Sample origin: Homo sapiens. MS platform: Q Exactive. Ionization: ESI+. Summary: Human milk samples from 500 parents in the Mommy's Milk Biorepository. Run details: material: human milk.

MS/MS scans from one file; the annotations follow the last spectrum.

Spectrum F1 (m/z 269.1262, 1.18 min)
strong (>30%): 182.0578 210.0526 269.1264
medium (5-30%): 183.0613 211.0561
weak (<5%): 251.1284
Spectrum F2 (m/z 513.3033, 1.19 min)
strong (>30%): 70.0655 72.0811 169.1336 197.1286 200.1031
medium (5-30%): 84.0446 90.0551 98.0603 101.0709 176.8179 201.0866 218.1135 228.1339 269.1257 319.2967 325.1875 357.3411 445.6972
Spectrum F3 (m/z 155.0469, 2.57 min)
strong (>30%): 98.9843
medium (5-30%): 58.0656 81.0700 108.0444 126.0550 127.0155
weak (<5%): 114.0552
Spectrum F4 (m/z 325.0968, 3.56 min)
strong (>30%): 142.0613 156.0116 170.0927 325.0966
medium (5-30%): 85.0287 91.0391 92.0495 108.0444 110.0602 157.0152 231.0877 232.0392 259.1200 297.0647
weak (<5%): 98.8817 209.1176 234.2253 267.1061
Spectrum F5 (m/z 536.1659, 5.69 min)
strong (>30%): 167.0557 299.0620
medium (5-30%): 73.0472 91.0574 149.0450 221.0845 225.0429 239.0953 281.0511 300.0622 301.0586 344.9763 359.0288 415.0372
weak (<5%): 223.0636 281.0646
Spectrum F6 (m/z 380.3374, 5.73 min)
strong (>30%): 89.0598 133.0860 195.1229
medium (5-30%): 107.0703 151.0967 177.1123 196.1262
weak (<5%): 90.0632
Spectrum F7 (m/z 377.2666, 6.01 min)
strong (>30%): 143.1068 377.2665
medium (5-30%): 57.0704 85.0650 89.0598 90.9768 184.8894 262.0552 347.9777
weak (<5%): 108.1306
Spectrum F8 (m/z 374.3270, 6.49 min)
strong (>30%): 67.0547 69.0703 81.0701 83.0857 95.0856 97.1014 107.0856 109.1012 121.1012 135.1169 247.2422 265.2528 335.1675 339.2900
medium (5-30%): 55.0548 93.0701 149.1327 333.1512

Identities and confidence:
F1 (269.1262): Composition C14H18N2NaO2+; not identified further. Another ion of the same compound would help confirm this. Estimated probability 0.98.
Peaks:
182.0578 C10H9NNaO+ loss of C4H9NO
210.0526 C11H9NNaO2+ loss of C3H9N
269.1264 precursor
F2 (513.3033): Ion C23H41N6O7+, likely [M+H]+ of C23H40N6O7; structure open. Class: Polypeptides. Estimated probability 0.98.
Peaks:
70.0655 C4H8N+
72.0811 C4H10N+
84.0446 C4H6NO+
90.0551 C3H8NO2+
98.0603 C5H8NO+
101.0709 C4H9N2O+
169.1336 C9H17N2O+
197.1286 C10H17N2O2+
200.1031 C8H14N3O3+
201.0866 C8H13N2O4+
218.1135 C8H16N3O4+
228.1339 C10H18N3O3+
325.1875 C15H25N4O4+
Structure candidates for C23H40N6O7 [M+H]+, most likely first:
0.18 CC(NC(=O)C(CCC(N)=O)NC(=O)C(NC(=O)C1CCCN1C(=O)C(N)C(C)C)C(C)C)C(=O)O (in silico)
0.82 not listed
F3 (155.0469): Composition C4H12O4P+; not identified further. May be an in-source fragment.
Peaks:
98.9843 H4O4P+ loss of C4H8
127.0155 C2H8O4P+ loss of C2H4
F4 (325.0968): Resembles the [M+H]+ spectrum of sulfacytine (CCn1ccc(NS(=O)(=O)c2ccc(N)cc2)nc1=O, m/z 295.0859); the precursor differs by +CH2O. Ion C13H17N4O4S+, neutral C13H16N4O4S. The link is tentative.
Peaks:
92.0495 C6H6N+
108.0444 C6H6NO+
110.0602 C6H8NO+
142.0613 C5H8N3O2+
156.0116 C6H6NO2S+
170.0927 C7H12N3O2+
325.0966 precursor
F5 (536.1659): Unassigned.
F6 (380.3374): Composition C20H46NO5+; not identified further. Class: Organooxygen compounds. Estimated probability 0.99.
Peaks:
107.0703 C4H11O3+
151.0967 C6H15O4+
195.1229 C8H19O5+
F7 (377.2666): [M+Na]+ of MG 18:2, C21H38O4. Another ion of the same compound would help confirm this. Estimated probability 0.93.
Peaks:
57.0704 C4H9+
85.0650 C5H9O+
143.1068 C8H15O2+
377.2665 precursor
F8 (374.3270): Composition C21H44NO4+; not identified further. Class: Glycerolipids.
Peaks:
55.0548 C4H7+
67.0547 C5H7+
69.0703 C5H9+
81.0701 C6H9+
83.0857 C6H11+
93.0701 C7H9+
95.0856 C7H11+
97.1014 C7H13+
107.0856 C8H11+
109.1012 C8H13+
121.1012 C9H13+
135.1169 C10H15+
149.1327 C11H17+
247.2422 C18H31+
265.2528 C18H33O+
339.2900 C21H39O3+ loss of H2O + NH3
